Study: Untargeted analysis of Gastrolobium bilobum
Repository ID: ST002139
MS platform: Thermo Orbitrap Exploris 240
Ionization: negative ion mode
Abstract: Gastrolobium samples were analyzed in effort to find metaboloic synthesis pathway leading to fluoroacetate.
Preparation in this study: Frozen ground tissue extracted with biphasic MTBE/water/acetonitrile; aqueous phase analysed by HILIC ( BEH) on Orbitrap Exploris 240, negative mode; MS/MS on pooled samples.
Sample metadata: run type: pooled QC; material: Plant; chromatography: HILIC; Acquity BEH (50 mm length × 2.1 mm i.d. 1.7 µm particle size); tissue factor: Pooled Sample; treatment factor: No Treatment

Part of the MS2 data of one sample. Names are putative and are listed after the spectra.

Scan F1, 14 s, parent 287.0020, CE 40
59.0138|13
68.9958|624 CH2NaO2-
83.0503|15
100.9338|18
112.9856|1000 C2H2NaO4-
116.9287|16
125.0248|15
187.0982|11
202.0789|248
202.1032|11
203.0822|33
259.0593|22
Scan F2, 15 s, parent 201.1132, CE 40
59.0138|244 C2H3O2-
71.0502|145 C4H7O-
72.9933|170 C2HO3-
100.0129|130
102.8522|177
110.1361|106
139.0768|246 C8H11O2-
139.1128|229 C9H15O-
157.0878|231 C8H13O3-
157.1234|281 C9H17O2-
183.1035|142 C10H15O3-
201.1129|1000 C10H17O4- (precursor)
Scan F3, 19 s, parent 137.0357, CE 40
66.0348|23
93.0458|1000 C5H5N2-
99.9261|60
137.0357|482 C6H5N2O2- (precursor)
Scan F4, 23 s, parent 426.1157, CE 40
61.9884|553
82.0301|173 C4H4NO-
136.0406|135 C7H6NO2-
164.0353|257 C8H6NO3-
194.0464|154 C9H8NO4-
195.0535|50
196.0614|194 C9H10NO4-
202.0787|1000
203.0814|188
244.0978|44 C14H14NO3-
287.1039|876 C15H15N2O4-
325.1848|102
331.0938|597 C16H15N2O6-
363.1198|704
Scan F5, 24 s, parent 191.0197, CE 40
47.9312|49
57.0346|84 C3H5O-
59.0137|73 C2H3O2-
59.0660|57
85.0295|496 C4H5O2-
87.0088|621 C3H3O3-
93.0346|66
100.9336|888
102.9492|67
111.0088|1000 C5H3O3-
126.9048|71
127.0403|72
144.9231|157
191.0222|344
Scan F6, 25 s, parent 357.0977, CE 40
93.0347|52 C6H5O-
96.9934|47 C4HO3-
119.0504|80 C8H7O-
123.0452|68 C7H7O2-
134.0374|96 C8H6O2-•
143.0503|61 C10H7O-
159.0452|45 C10H7O2-
163.0403|59 C9H7O3-
202.0790|256
251.0715|107 C16H11O3-
252.0794|65 C16H12O3-•
280.0741|116 C17H12O4-•
295.0984|90 C18H15O4-
357.0983|1000 C19H17O7- (precursor)
Scan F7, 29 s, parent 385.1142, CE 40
59.0138|145 C2H3O2-
61.9884|50
71.0142|50 C3H3O2-
89.0246|47 C3H5O3-
164.0481|45
175.0035|143
190.0273|521 C10H6O4-•
202.0789|511
203.0826|89
205.0506|1000 C11H9O4-
223.0615|146 C11H11O5-
227.0599|41
247.0618|42 C13H11O5-
385.1136|120 C17H21O10- (precursor)
Scan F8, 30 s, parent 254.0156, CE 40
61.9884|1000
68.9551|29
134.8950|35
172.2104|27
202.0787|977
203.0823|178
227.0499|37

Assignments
F1 (287.0020): The ion is C8H8NaO10-. Another ion of the same compound would help confirm this.
F2 (201.1132): Ion C10H17O4-, likely [M-H]- of C10H18O4; structure open.
F3 (137.0357): Ion C6H5N2O2-, likely [M-H]- of C6H6N2O2; structure open.
Candidates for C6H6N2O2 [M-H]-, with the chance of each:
- 2-aminonicotinic acid, Nc1ncccc1C(=O)O (0.32)
- 6-aminonicotinic acid, Nc1ccc(C(=O)O)cn1 (0.05)
- Urocanic acid, O=C(O)C=Cc1cnc[nH]1 (0.05)
- 4-aminonicotinic acid, Nc1ccncc1C(=O)O (0.04)
- something else (0.54)
F4 (426.1157): Precursor ion composition C17H20N3O10-; no structure assigned.
F5 (191.0197): The ion is C6H7O7-. Class: Carboxylic acids and derivatives.
F6 (357.0977): The ion is C19H17O7-.
F7 (385.1142): Ion C17H21O10-, likely [M-H]- of C17H22O10; structure open. Class: Cinnamic acids and derivatives.
Candidates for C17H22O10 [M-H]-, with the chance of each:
- Sinapoylhexoside, COc1cc(C=CC(=O)OC2OC(CO)C(O)C(O)C2O)cc(OC)c1O (0.22)
- COc1cc(C=CC(=O)OC2C(O)OC(CO)C(O)C2O)cc(OC)c1O (in silico) (0.12)
- COc1cc(C=CC(=O)OC2C(O)C(O)OC(CO)C2O)cc(OC)c1O (0.04)
- COc1cc(C=CC(=O)OCC2OC(O)C(O)C(O)C2O)cc(OC)c1O (0.03)
- something else (0.59)
F8 (254.0156): Unassigned.
